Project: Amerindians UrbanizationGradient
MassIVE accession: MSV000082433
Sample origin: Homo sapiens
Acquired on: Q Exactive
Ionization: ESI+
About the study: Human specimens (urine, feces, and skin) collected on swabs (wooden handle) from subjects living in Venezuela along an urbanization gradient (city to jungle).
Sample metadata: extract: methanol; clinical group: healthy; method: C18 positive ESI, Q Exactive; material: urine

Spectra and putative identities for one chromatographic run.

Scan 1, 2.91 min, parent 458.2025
[141.0183 = 8 [C6H5O4+] / 151.0756 = 100 [C9H11O2+] / 175.0755 = 5 [C11H11O2+] / 247.1330 = 37 [C15H19O3+] / 265.1435 = 26 [C15H21O4+]]
What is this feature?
Ion C21H32NO10+, likely [M+NH4]+ of C21H28O10; structure open. Class: Organooxygen compounds. Confidence 1.00.
Ranked candidates for C21H28O10 [M+NH4]+: gamma-CEHC glucuronide, Cc1c(OC2OC(C(=O)O)C(O)C(O)C2O)cc2c(c1C)OC(C)(CCC(=O)O)CC2: 0.45; not listed: 0.55

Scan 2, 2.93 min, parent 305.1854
[95.0857 = 7 [C7H11+] / 108.0809 = 8 [C7H10N+] / 124.0759 = 8 [C7H10NO+] / 138.0916 = 18 [C8H12NO+] / 166.0866 = 30 [C9H12NO2+] / 168.1022 = 6 [C9H14NO2+] / 180.1022 = 100 [C10H14NO2+] / 245.1651 = 18 [C15H21N2O+] / 305.1856 = 13 [C17H25N2O3+ (precursor)]]
Best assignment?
The ion is C17H25N2O3+. Confidence 0.98.

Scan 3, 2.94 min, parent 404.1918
[57.0341 = 12 [C3H5O+] / 81.0702 = 7 [C6H9+] / 85.0286 = 8 [C4H5O2+] / 91.0543 = 8 [C7H7+] / 93.0700 = 23 [C7H9+] / 95.0492 = 5 [C6H7O+] / 97.0649 = 9 [C6H9O+] / 99.0806 = 13 [C6H11O+] / 105.0700 = 9 [C8H9+] / 107.0492 = 6 [C7H7O+] / 107.0856 = 4 [C8H11+] / 109.0649 = 8 [C7H9O+] / 109.1013 = 5 [C8H13+] / 117.0699 = 5 [C9H9+] / 119.0857 = 13 [C9H11+] / 121.0649 = 14 [C8H9O+] / 131.0857 = 7 [C10H11+] / 133.0650 = 15 [C9H9O+] / 133.1013 = 21 [C10H13+] / 135.0805 = 7 [C9H11O+] / 137.0962 = 12 [C9H13O+] / 147.1170 = 52 [C11H15+] / 151.1120 = 6 [C10H15O+] / 157.1014 = 5 [C12H13+] / 162.1127 = 47 [C7H16NO3+] / 163.1163 = 6 / 165.1277 = 8 [C11H17O+] / 175.1120 = 33 [C12H15O+] / 193.1225 = 100 [C12H17O2+] / 194.1260 = 6 / 211.1330 = 18 [C12H19O3+] / 217.0863 = 9 [C13H13O3+] / 247.0966 = 8 / 291.0862 = 4 [C15H15O6+] / 330.1461 = 5]
Best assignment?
The ion is C18H30NO9+. Confidence 0.99.

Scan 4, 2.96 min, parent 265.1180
[77.0059 = 15 / 83.0606 = 4 [C4H7N2+] / 84.0446 = 19 [C4H6NO+] / 91.0543 = 15 [C7H7+] / 94.0322 = 13 / 129.0660 = 13 [C5H9N2O2+] / 130.0500 = 100 [C5H8NO3+] / 136.0759 = 15 [C8H10NO+] / 147.0766 = 11 [C5H11N2O3+] / 151.0756 = 90 / 247.1320 = 7]
Identity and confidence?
Formula C13H16N2O4, ion [M+H]+. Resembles Phenylacetylglutamine (C(N)(=O)CCC(NC(=O)Cc1ccccc1)C(=O)O) but not peak for peak; possibly an isomer. Class: Carboxylic acids and derivatives.

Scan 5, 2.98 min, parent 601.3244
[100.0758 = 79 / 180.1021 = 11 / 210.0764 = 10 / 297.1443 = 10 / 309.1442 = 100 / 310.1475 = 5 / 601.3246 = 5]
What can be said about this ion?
No annotation.

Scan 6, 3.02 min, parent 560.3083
[85.0286 = 6 [C4H5O2+] / 95.0857 = 5 [C7H11+] / 107.0855 = 6 [C8H11+] / 114.0664 = 7 / 121.1013 = 6 [C9H13+] / 131.0854 = 5 [C10H11+] / 133.1015 = 5 [C10H13+] / 135.1170 = 6 [C10H15+] / 141.0184 = 25 [C6H5O4+] / 145.1015 = 7 [C11H13+] / 147.1171 = 7 [C11H15+] / 157.1015 = 8 [C12H13+] / 159.1172 = 7 [C12H15+] / 161.0963 = 5 [C11H13O+] / 180.1022 = 25 [C10H14NO2+] / 185.0963 = 8 [C13H13O+] / 187.1120 = 6 [C13H15O+] / 197.0810 = 6 [C10H13O4+] / 213.1279 = 8 [C15H17O+] / 227.1797 = 9 [C17H23+] / 251.1794 = 5 [C19H23+] / 253.1953 = 29 [C19H25+] / 254.2001 = 6 / 267.2108 = 8 [C20H27+] / 271.2056 = 21 [C19H27O+] / 277.1951 = 14 [C21H25+] / 283.2055 = 20 [C20H27O+] / 295.2053 = 55 [C21H27O+] / 296.2086 = 5 / 301.2159 = 24 [C20H29O2+] / 313.2158 = 78 / 314.2191 = 7 / 331.2268 = 100 [C21H31O3+] / 332.2304 = 11 / 349.2378 = 19 [C21H33O4+] / 367.2480 = 7 [C21H35O5+]]
What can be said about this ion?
The ion is C27H46NO11+. Class: Steroids and steroid derivatives. Confidence 0.92.

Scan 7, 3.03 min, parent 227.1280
[67.0546 = 95 [C5H7+] / 69.0703 = 48 [C5H9+] / 79.0545 = 37 [C6H7+] / 81.0701 = 37 [C6H9+] / 85.0286 = 37 [C4H5O2+] / 85.0650 = 31 [C5H9O+] / 91.0543 = 23 [C7H7+] / 93.0700 = 30 [C7H9+] / 95.0492 = 79 [C6H7O+] / 95.0857 = 16 [C7H11+] / 97.0650 = 44 [C6H9O+] / 107.0492 = 27 [C7H7O+] / 107.0856 = 34 [C8H11+] / 111.0443 = 30 [C6H7O2+] / 113.0598 = 34 [C6H9O2+] / 119.0857 = 25 [C9H11+] / 121.0648 = 22 [C8H9O+] / 121.1013 = 67 [C9H13+] / 123.0441 = 40 [C7H7O2+] / 125.0599 = 16 [C7H9O2+] / 131.0857 = 44 [C10H11+] / 135.1169 = 39 [C10H15+] / 145.1013 = 85 [C11H13+] / 149.0600 = 16 [C9H9O2+] / 149.0963 = 48 [C10H13O+] / 153.1274 = 15 [C10H17O+] / 155.0856 = 20 [C12H11+] / 163.1120 = 93 [C11H15O+] / 167.0705 = 89 [C9H11O3+] / 167.1068 = 31 [C10H15O2+] / 169.1226 = 23 [C10H17O2+] / 173.0963 = 51 [C12H13O+] / 181.1222 = 36 [C11H17O2+] / 191.1068 = 100 [C12H15O2+] / 209.1173 = 89 [C12H17O3+] / 227.1259 = 18 [C12H19O4+ (precursor)]]
Best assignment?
Ion C12H19O4+, likely [M+H]+ of C12H18O4; structure open. Confidence 0.90.

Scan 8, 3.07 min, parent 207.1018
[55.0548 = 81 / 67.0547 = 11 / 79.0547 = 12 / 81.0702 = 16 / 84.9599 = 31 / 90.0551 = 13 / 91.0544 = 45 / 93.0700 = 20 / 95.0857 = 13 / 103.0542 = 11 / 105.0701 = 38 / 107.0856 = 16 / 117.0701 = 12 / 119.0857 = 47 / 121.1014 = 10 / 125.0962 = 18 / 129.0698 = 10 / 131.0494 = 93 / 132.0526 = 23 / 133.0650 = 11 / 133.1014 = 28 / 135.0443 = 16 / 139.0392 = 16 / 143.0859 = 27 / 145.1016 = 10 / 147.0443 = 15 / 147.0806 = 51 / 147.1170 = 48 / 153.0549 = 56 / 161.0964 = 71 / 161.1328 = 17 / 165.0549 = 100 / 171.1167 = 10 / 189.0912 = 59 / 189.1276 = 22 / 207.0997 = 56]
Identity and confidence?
No confident match or formula.

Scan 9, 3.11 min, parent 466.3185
[76.0396 = 46 [C2H6NO2+] / 81.0702 = 14 [C6H9+] / 85.0650 = 9 [C5H9O+] / 95.0857 = 14 [C7H11+] / 100.0759 = 13 / 107.0857 = 13 [C8H11+] / 109.1014 = 9 [C8H13+] / 121.1012 = 11 [C9H13+] / 130.0653 = 9 / 133.1014 = 9 [C10H13+] / 135.1171 = 10 [C10H15+] / 145.1014 = 11 [C11H13+] / 147.1170 = 13 [C11H15+] / 149.1327 = 13 / 157.1014 = 9 [C12H13+] / 158.0815 = 20 [C7H12NO3+ from *C(C)CCC(=O)NCC(=O)O] / 159.1171 = 20 [C12H15+] / 161.1327 = 12 [C12H17+] / 169.1337 = 11 / 180.1022 = 28 / 185.1328 = 9 [C14H17+] / 199.1485 = 19 [C15H19+] / 209.1330 = 32 [C16H17+] / 211.1485 = 13 [C16H19+] / 213.1643 = 19 [C16H21+] / 219.1751 = 9 / 223.1488 = 9 [C17H19+] / 227.1438 = 28 [C16H19O+] / 227.1790 = 12 [C17H23+] / 237.1850 = 25 / 255.1951 = 14 / 319.2423 = 48 [C24H31+] / 337.2528 = 71 [C24H33O+] / 412.2853 = 100 [C26H38NO3+] / 413.2888 = 11 / 430.2959 = 17 [C26H40NO4+]]
What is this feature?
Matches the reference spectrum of glycocholic acid. Formula C26H43NO6, ion [M+H]+, structure C1CC2(C)C(CC1O)CC(O)C1C2CC(O)C2(C)C(C(C)CCC(=O)NCC(=O)O)CCC12. Compound class: Lipids and lipid-like molecules / Steroids and steroid derivatives.

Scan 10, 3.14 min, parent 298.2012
[60.0813 = 6 [C3H10N+] / 85.0287 = 100 [C4H5O2+] / 109.1014 = 17 [C8H13+] / 130.0501 = 6 [C5H8NO3+] / 137.0963 = 15 [C9H13O+] / 157.0500 = 5 [C7H9O4+] / 239.1282 = 20 [C13H19O4+] / 298.2012 = 35 [C16H28NO4+ (precursor)]]
Annotation?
Fragments are those of a acylcarnitine. Mass fits CAR 9:2, C16H27NO4, as [M+H]+.

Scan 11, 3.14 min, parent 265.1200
[83.0606 = 5 [C4H7N2+] / 84.0447 = 20 [C4H6NO+] / 91.0544 = 16 [C7H7+ benzyl/tropylium] / 129.0660 = 12 [C5H9N2O2+] / 130.0501 = 100 [C5H8NO3+ from *C(CCC(N)=O)C(=O)O] / 136.0759 = 16 [C8H10NO+ from *NC(=O)Cc1ccccc1] / 147.0766 = 12 [C5H11N2O3+ from *NC(CCC(N)=O)C(=O)O] / 151.0756 = 14 [C9H11O2+] / 165.0550 = 45 [C9H9O3+] / 205.0862 = 5 [C12H13O3+] / 223.0970 = 12 [C12H15O4+]]
What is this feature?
Best structure, with high confidence: Phenylacetylglutamine, NC(=O)CCC(NC(=O)Cc1ccccc1)C(=O)O (C13H16N2O4, [M+H]+). Class: Carboxylic acids and derivatives. Confidence 0.93.
Ranked candidates for C13H16N2O4 [M+H]+: Phenylacetylglutamine, NC(=O)CCC(NC(=O)Cc1ccccc1)C(=O)O: 0.93; not listed: 0.07

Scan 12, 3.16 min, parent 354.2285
[60.0813 = 16 [C3H10N+] / 67.0547 = 8 [C5H7+] / 79.0546 = 6 [C6H7+] / 81.0702 = 15 [C6H9+] / 85.0286 = 62 [C4H5O2+] / 91.0544 = 9 [C7H7+] / 93.0701 = 6 [C7H9+] / 95.0857 = 6 [C7H11+] / 105.0701 = 10 [C8H9+] / 107.0857 = 18 [C8H11+] / 109.1013 = 5 [C8H13+] / 119.0857 = 4 [C9H11+] / 121.1012 = 4 [C9H13+] / 123.0806 = 3 [C8H11O+] / 123.1170 = 6 [C9H15+] / 131.0856 = 4 [C10H11+] / 133.1014 = 33 [C10H13+] / 144.1020 = 6 [C7H14NO2+] / 145.0498 = 6 [C6H9O4+] / 145.1014 = 3 [C11H13+] / 147.1170 = 10 [C11H15+] / 149.0963 = 3 [C10H13O+] / 151.1121 = 25 [C10H15O+] / 175.1120 = 7 [C12H15O+] / 193.1226 = 9 [C12H17O2+] / 211.1329 = 7 [C12H19O3+] / 277.1430 = 3 [C16H21O4+] / 354.2293 = 100 [C19H32NO5+ (precursor)]]
Annotation?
Fragments are those of a acylcarnitine. Mass fits CAR 12:3;O, C19H31NO5, as [M+H]+.

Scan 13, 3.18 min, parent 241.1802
[57.0705 = 9 [C4H9+] / 67.0547 = 11 [C5H7+] / 69.0703 = 18 [C5H9+] / 71.0860 = 72 [C5H11+] / 79.0545 = 19 [C6H7+] / 81.0702 = 20 [C6H9+] / 85.0286 = 100 [C4H5O2+] / 85.1014 = 29 [C6H13+] / 93.0701 = 23 [C7H9+] / 95.0857 = 26 [C7H11+] / 99.0806 = 77 [C6H11O+] / 107.0857 = 24 [C8H11+] / 109.0648 = 10 [C7H9O+] / 109.1014 = 10 [C8H13+] / 113.0962 = 36 [C7H13O+] / 119.0857 = 10 [C9H11+] / 121.0649 = 33 [C8H9O+] / 121.1014 = 24 [C9H13+] / 131.0857 = 11 [C10H11+] / 135.0805 = 25 / 135.1169 = 9 [C10H15+] / 139.1119 = 32 [C9H15O+] / 145.1015 = 9 [C11H13+] / 149.0965 = 15 / 161.0963 = 12 [C11H13O+] / 163.0757 = 15 / 163.1483 = 14 [C12H19+] / 177.1643 = 10 [C13H21+] / 181.0862 = 88 / 187.1484 = 17 [C14H19+] / 189.0912 = 14 / 195.1745 = 14 [C13H23O+] / 205.1591 = 39 [C14H21O+] / 223.0972 = 15 / 223.1697 = 40 [C14H23O2+] / 223.9668 = 21]
Identity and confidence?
The ion is C14H25O3+. Confidence 0.98.

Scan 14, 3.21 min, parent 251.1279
[67.0547 = 10 [C5H7+] / 79.0545 = 18 [C6H7+] / 81.0702 = 19 [C6H9+] / 85.0286 = 100 [C4H5O2+] / 91.0544 = 25 [C7H7+] / 93.0700 = 17 [C7H9+] / 95.0493 = 10 [C6H7O+] / 105.0701 = 20 [C8H9+] / 107.0492 = 18 [C7H7O+] / 109.0649 = 9 [C7H9O+] / 111.0443 = 14 [C6H7O2+] / 117.0700 = 11 [C9H9+] / 119.0493 = 9 [C8H7O+] / 119.0857 = 9 [C9H11+] / 121.0650 = 14 [C8H9O+] / 121.1014 = 12 [C9H13+] / 129.0549 = 18 [C6H9O3+] / 129.0698 = 11 [C10H9+] / 131.0857 = 28 [C10H11+] / 133.0649 = 25 [C9H9O+] / 137.0600 = 12 [C8H9O2+] / 141.0700 = 10 [C11H9+] / 143.0858 = 12 [C11H11+] / 145.1014 = 38 [C11H13+] / 147.0806 = 8 [C10H11O+] / 149.0600 = 26 [C9H9O2+] / 155.0852 = 18 [C12H11+] / 159.1172 = 12 [C12H15+] / 169.1015 = 26 [C13H13+] / 173.0964 = 26 [C12H13O+] / 187.1120 = 34 [C13H15O+] / 191.1069 = 38 [C12H15O2+] / 205.1224 = 12 [C13H17O2+] / 215.1072 = 29 [C14H15O2+] / 233.1174 = 28 [C14H17O3+] / 251.1265 = 16 [C14H19O4+ (precursor)]]
Which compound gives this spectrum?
The ion is C14H19O4+. Confidence 1.00.

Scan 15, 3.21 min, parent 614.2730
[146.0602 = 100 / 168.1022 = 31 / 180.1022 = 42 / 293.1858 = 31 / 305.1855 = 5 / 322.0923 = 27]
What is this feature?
Unknown.

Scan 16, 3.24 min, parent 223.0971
[67.0547 = 5 [C5H7+] / 71.0859 = 4 [C5H11+] / 79.0545 = 4 [C6H7+] / 81.0702 = 7 [C6H9+] / 93.0701 = 9 [C7H9+] / 95.0857 = 8 [C7H11+] / 99.0806 = 5 [C6H11O+] / 107.0857 = 8 [C8H11+] / 109.1014 = 6 [C8H13+] / 121.0649 = 17 [C8H9O+] / 121.1013 = 7 [C9H13+] / 135.0806 = 7 [C9H11O+] / 149.0236 = 77 [C8H5O3+] / 149.0963 = 5 [C10H13O+] / 163.0756 = 13 [C10H11O2+] / 163.1484 = 7 / 177.0912 = 5 [C11H13O2+] / 181.0862 = 100 [C10H13O3+] / 182.0897 = 4 / 205.1590 = 6]
Which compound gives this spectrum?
Ion C12H15O4+, likely [M+H]+ of C12H14O4; structure open. Confidence 0.91.

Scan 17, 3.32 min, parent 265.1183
[83.0606 = 4 [C4H7N2+] / 84.0446 = 20 [C4H6NO+] / 91.0544 = 16 [C7H7+ benzyl/tropylium] / 129.0660 = 13 [C5H9N2O2+] / 130.0500 = 100 [C5H8NO3+ from *C(CCC(N)=O)C(=O)O] / 136.0759 = 15 [C8H10NO+ from *NC(=O)Cc1ccccc1] / 147.0766 = 11 [C5H11N2O3+ from *NC(CCC(N)=O)C(=O)O] / 247.1694 = 4]
What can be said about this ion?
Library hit: Phenylacetylglutamine; C13H16N2O4; [M+H]+; c1ccccc1CC(=O)NC(CCC(N)=O)C(=O)O. Class: Carboxylic acids and derivatives.

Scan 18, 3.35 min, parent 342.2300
[55.0549 = 3 [C4H7+] / 60.0814 = 21 [C3H10N+] / 67.0547 = 4 [C5H7+] / 69.0704 = 38 [C5H9+] / 79.0546 = 3 [C6H7+] / 81.0701 = 8 [C6H9+] / 83.0495 = 3 [C5H7O+] / 83.0857 = 3 [C6H11+] / 85.0287 = 32 [C4H5O2+] / 93.0701 = 7 [C7H9+] / 95.0858 = 8 [C7H11+] / 97.0649 = 4 [C6H9O+] / 97.1013 = 3 [C7H13+] / 105.0703 = 2 [C8H9+] / 107.0857 = 4 [C8H11+] / 109.1013 = 3 [C8H13+] / 111.1170 = 20 [C8H15+] / 119.0856 = 3 [C9H11+] / 121.1014 = 17 [C9H13+] / 125.0964 = 2 [C8H13O+] / 131.0857 = 2 [C10H11+] / 133.1015 = 3 [C10H13+] / 135.1170 = 5 [C10H15+] / 139.1120 = 41 [C9H15O+] / 144.1022 = 9 [C7H14NO2+] / 145.0497 = 5 [C6H9O4+] / 145.1013 = 3 [C11H13+] / 162.1127 = 3 [C7H16NO3+] / 163.1122 = 4 [C11H15O+] / 177.0549 = 6 [C10H9O3+] / 180.1019 = 2 [C10H14NO2+] / 181.1223 = 4 [C11H17O2+] / 255.1592 = 3 [C14H23O4+] / 265.1436 = 2 [C15H21O4+] / 298.1835 = 2 / 342.2282 = 100 [C18H32NO5+ (precursor)]]
What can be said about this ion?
The ion is C18H32NO5+. Class: Fatty Acyls. Confidence 0.93.
